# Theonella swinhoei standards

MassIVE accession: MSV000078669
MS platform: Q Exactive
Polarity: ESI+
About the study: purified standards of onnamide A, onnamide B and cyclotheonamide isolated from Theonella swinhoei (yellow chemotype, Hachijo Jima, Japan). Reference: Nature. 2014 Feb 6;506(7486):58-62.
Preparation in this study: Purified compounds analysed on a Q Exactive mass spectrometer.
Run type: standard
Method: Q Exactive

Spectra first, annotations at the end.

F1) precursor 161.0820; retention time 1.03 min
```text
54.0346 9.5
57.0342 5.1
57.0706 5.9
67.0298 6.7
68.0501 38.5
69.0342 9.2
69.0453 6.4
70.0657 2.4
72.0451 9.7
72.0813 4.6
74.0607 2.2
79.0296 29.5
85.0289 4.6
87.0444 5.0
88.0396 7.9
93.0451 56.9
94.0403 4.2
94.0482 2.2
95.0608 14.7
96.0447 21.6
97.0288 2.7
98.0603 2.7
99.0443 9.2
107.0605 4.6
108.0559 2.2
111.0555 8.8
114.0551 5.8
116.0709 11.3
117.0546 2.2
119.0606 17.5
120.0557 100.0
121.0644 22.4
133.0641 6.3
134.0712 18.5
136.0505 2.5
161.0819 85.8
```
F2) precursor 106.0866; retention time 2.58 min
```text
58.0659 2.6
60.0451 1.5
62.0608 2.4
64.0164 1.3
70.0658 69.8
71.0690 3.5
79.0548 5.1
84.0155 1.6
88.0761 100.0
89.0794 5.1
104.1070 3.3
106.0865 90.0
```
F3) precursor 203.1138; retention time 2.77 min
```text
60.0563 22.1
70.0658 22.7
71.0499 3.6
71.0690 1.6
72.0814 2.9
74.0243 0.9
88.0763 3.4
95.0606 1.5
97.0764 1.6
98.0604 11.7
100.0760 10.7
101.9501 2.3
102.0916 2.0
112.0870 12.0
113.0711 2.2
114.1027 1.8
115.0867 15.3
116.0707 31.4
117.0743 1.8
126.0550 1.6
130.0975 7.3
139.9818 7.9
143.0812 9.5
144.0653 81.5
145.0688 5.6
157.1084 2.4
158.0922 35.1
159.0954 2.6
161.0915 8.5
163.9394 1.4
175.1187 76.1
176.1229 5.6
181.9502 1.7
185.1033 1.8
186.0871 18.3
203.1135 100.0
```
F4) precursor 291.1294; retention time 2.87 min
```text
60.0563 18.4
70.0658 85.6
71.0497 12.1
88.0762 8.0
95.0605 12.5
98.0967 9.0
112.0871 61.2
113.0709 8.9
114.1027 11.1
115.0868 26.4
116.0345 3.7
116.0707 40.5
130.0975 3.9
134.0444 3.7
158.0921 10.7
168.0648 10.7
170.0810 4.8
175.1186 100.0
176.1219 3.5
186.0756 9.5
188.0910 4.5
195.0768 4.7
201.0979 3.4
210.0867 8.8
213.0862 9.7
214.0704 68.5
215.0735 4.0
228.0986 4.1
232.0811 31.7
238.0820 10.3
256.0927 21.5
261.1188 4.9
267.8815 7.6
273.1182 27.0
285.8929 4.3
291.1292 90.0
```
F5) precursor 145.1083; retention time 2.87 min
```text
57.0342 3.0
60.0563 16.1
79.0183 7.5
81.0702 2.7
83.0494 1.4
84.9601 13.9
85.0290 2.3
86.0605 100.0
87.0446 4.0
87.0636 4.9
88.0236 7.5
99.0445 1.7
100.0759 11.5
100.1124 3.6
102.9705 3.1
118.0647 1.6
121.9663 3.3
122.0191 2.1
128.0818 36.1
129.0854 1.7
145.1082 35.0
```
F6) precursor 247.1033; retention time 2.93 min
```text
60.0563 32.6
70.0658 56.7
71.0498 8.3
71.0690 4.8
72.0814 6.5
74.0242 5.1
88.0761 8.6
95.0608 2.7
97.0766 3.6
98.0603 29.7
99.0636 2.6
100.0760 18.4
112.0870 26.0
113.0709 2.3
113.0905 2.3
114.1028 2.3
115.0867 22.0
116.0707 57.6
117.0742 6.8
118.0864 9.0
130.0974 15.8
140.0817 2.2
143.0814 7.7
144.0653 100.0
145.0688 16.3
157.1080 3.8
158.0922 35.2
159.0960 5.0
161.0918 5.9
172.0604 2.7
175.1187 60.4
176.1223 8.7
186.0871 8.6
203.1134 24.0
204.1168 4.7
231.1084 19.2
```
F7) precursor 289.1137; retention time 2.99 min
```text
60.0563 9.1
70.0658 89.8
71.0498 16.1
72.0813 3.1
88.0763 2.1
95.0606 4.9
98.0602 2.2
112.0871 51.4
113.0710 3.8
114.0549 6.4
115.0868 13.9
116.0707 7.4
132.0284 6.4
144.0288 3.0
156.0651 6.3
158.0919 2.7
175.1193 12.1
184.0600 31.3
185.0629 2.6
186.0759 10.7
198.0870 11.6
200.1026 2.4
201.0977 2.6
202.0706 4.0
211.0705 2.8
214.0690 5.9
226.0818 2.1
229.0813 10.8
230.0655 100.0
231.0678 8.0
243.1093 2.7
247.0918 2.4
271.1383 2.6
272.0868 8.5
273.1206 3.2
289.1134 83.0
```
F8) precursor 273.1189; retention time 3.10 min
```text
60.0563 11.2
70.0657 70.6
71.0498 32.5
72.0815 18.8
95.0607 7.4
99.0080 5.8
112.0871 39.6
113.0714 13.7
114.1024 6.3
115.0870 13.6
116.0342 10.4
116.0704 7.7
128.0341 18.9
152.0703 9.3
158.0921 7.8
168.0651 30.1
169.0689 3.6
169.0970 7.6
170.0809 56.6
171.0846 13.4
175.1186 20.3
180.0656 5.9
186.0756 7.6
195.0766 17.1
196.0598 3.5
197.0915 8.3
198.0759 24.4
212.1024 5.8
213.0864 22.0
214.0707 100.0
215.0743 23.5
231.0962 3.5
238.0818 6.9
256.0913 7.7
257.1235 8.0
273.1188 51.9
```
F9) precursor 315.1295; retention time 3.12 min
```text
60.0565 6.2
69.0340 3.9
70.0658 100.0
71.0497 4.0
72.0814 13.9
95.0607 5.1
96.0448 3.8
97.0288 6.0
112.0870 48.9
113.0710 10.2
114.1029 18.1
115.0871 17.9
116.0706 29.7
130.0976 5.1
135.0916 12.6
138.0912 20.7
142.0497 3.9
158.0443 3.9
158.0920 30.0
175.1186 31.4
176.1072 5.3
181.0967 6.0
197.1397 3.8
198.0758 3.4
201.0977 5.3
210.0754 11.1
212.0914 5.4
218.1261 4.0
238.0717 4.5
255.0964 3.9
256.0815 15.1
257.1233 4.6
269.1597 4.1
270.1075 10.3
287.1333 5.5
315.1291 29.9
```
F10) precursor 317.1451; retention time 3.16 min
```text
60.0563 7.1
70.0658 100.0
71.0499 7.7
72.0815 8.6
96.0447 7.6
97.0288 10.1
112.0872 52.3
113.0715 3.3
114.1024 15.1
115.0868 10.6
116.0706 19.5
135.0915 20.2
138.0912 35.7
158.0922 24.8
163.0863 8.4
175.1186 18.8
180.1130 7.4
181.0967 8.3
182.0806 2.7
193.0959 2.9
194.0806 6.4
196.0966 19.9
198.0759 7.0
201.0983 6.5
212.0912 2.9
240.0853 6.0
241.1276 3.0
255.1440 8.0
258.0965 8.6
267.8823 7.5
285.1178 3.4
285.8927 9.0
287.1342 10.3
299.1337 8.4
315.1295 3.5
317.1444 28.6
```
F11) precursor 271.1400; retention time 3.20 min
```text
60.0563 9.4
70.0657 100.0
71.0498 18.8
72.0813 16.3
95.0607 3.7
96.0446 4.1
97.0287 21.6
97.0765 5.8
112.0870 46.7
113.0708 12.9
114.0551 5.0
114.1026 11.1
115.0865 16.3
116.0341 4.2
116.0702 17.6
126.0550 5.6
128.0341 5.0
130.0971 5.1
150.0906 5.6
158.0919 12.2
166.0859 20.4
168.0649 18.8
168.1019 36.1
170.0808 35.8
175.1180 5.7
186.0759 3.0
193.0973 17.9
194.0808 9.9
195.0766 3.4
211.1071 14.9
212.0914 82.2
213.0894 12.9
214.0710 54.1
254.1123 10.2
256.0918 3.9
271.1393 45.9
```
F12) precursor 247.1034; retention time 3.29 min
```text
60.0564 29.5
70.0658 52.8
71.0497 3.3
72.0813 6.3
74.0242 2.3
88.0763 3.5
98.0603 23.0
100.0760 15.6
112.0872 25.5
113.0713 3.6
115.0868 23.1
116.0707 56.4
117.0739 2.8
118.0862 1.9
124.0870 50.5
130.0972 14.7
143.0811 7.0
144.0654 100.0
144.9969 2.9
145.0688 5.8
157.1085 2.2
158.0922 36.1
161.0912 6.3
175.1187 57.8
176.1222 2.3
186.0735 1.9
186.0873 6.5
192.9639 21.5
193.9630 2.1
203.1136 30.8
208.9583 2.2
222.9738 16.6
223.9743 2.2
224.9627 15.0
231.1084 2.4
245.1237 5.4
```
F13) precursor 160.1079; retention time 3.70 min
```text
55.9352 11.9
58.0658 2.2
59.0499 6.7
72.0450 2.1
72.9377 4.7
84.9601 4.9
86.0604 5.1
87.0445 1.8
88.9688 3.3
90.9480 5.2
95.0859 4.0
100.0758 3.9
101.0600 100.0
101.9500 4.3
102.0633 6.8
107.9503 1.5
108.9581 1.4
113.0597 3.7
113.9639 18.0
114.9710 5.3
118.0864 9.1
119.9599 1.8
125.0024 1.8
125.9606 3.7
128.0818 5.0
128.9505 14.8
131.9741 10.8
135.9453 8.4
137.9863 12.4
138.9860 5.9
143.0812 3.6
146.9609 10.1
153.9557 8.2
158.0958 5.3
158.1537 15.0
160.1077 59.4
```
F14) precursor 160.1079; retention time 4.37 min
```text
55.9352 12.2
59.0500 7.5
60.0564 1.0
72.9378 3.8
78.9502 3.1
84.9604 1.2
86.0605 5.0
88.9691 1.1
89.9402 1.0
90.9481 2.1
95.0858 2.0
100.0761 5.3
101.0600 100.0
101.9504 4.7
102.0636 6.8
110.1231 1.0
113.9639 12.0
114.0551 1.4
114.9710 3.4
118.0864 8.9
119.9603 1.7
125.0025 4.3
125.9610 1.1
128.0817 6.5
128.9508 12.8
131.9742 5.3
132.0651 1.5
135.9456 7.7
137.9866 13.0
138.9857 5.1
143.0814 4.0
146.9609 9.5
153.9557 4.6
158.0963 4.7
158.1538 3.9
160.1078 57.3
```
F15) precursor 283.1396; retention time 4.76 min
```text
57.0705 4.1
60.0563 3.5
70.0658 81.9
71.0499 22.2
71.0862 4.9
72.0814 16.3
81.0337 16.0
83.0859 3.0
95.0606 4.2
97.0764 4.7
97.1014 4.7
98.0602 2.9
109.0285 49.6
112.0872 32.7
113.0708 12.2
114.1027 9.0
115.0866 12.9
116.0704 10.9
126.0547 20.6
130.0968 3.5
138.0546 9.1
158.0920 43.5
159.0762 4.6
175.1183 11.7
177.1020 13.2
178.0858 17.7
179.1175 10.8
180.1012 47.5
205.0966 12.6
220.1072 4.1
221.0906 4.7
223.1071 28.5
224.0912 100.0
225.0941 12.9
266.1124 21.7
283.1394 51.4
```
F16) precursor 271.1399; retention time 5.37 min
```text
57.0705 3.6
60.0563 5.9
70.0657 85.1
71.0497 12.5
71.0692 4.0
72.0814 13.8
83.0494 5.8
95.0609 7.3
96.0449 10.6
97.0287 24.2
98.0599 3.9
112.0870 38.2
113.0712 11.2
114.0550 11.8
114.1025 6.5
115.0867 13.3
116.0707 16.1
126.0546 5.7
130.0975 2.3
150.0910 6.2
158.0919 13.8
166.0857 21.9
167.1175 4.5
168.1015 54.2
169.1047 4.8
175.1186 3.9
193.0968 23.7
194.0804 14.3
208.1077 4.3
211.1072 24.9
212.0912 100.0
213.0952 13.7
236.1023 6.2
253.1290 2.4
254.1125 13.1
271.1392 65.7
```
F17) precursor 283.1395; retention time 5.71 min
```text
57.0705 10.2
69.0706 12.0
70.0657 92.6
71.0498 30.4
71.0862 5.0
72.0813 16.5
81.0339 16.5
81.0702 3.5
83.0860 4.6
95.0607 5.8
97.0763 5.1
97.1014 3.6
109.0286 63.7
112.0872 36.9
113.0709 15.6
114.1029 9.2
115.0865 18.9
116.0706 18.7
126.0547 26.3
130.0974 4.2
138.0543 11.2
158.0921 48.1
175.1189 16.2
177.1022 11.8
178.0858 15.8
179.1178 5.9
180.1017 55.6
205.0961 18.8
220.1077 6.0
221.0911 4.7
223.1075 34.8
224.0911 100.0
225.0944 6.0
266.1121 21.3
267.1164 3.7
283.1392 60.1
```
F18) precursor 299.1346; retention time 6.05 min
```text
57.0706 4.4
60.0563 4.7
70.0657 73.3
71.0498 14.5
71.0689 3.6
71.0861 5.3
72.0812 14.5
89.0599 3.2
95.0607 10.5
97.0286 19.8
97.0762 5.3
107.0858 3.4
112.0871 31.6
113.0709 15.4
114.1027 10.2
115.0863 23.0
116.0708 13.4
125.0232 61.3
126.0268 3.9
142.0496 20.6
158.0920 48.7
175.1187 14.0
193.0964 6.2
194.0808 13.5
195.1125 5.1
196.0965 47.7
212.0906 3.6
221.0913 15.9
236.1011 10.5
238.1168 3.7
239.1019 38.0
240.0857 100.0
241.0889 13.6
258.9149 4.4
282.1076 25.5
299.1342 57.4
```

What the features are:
F1 (161.0820): Main product ions: 134.0712 C7H8N3+, 120.0557 C6H6N3+, 119.0606 C7H7N2+, 93.0451 C5H5N2+, 79.0296 C4H3N2+, 68.0501 C4H6N+. The ion is C8H9N4+.
F2 (106.0866): Neutral formula C4H11NO2 ([M+H]+); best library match Diethanolamine, SMILES OCCNCCO.
F3 (203.1138): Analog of C4:0 N-Acyl Arginine (CCCC(=O)NC(CCCN=C(N)N)C(=O)O); mass difference -42.0470, -C3H6. 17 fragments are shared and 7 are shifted. Ion C7H15N4O3+, neutral C7H14N4O3. Treat the relationship as a lead only.
F4 (291.1294): Ion C10H19N4O6+, likely [M+H]+ of C10H18N4O6; structure open.
Chance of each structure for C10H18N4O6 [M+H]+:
- 9% N=C(N)NCCCC(NC(=O)CC(O)C(=O)O)C(=O)O
- 4% Argininosuccinic acid, N=C(NCCCC(N)C(=O)O)NC(CC(=O)O)C(=O)O
- 87% not listed
F5 (145.1083): Ion C5H13N4O+, likely [M+H]+ of C5H12N4O; structure open.
Chance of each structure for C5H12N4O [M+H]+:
- 47% 4-guanidinobutanamide, NC(=O)CCCN=C(N)N
- 6% 4-(hydrazinylmethylideneamino)butanamide, NN=CNCCCC(N)=O
- 4% N-[3-(diaminomethylideneamino)propyl]formamide, NC(N)=NCCCNC=O
- 43% not listed
F6 (247.1033): Ion C8H15N4O5+, likely [M+H]+ of C8H14N4O5; structure open.
Chance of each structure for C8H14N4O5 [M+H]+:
- 41% 5-carbamimidamido-2-(oxaloamino)pentanoic acid, N=C(N)NCCCC(NC(=O)C(=O)O)C(=O)O
- 59% not listed
F7 (289.1137): Ion C10H17N4O6+, likely [M+H]+ of C10H16N4O6; structure open.
Chance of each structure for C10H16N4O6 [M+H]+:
- 40% NC(N)=NCCCC(NC(=O)C1OC1C(=O)O)C(=O)O
- 60% not listed
F8 (273.1189): Ion C10H17N4O5+, likely [M+H]+ of C10H16N4O5; structure open.
F9 (315.1295): Ion C12H19N4O6+, likely [M+H]+ of C12H18N4O6; structure open. Likely class: Carboxylic acids and derivatives.
F10 (317.1451): Ion C12H21N4O6+, likely [M+H]+ of C12H20N4O6; structure open.
Chance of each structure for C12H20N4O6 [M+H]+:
- 12% N=C(N)NCCCC(NC(=O)CCCC(=O)C(=O)O)C(=O)O (in silico)
- 3% N=C(N)NCCCC(NC(=O)CCC(=O)CC(=O)O)C(=O)O (in silico)
- 85% not listed
F11 (271.1400): Ion C11H19N4O4+, likely [M+H]+ of C11H18N4O4; structure open.
F12 (247.1034): Ion C8H15N4O5+, likely [M+H]+ of C8H14N4O5; structure open.
Chance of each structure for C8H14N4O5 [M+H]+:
- 41% 5-carbamimidamido-2-(oxaloamino)pentanoic acid, N=C(N)NCCCC(NC(=O)C(=O)O)C(=O)O
- 59% not listed
F13 (160.1079): Ion C6H14N3O2+, likely [M+H]+ of C6H13N3O2; structure open. Likely class: Carboxylic acids and derivatives.
Chance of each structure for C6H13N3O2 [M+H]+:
- 10% Guanidinobutyric acid methyl ester, COC(=O)CCCNC(=N)N
- 90% not listed
F14 (160.1079): Peaks explained: 118.0864 C5H12NO2+, 101.0600 C5H9O2+. Ion C6H14N3O2+, likely [M+H]+ of C6H13N3O2; structure open.
Chance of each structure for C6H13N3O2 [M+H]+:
- 14% Guanidinobutyric acid methyl ester, COC(=O)CCCNC(=N)N
- 86% not listed
F15 (283.1396): Ion C12H19N4O4+, likely [M+H]+ of C12H18N4O4; structure open.
Chance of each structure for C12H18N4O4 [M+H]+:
- 7% N=C(N)NCCCC(NC(=O)Cc1ccco1)C(=O)O (in silico)
- 3% N=C(N)NCCCC(NC(=O)C=CC=CC=O)C(=O)O (in silico)
- 90% not listed
F16 (271.1399): Ion C11H19N4O4+, likely [M+H]+ of C11H18N4O4; structure open.
F17 (283.1395): Ion C12H19N4O4+, likely [M+H]+ of C12H18N4O4; structure open. Likely class: Carboxylic acids and derivatives.
Chance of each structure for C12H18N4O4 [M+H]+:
- 7% N=C(N)NCCCC(NC(=O)Cc1ccco1)C(=O)O (in silico)
- 3% N=C(N)NCCCC(NC(=O)C=CC=CC=O)C(=O)O (in silico)
- 90% not listed
F18 (299.1346): Ion C12H19N4O5+, likely [M+H]+ of C12H18N4O5; structure open.
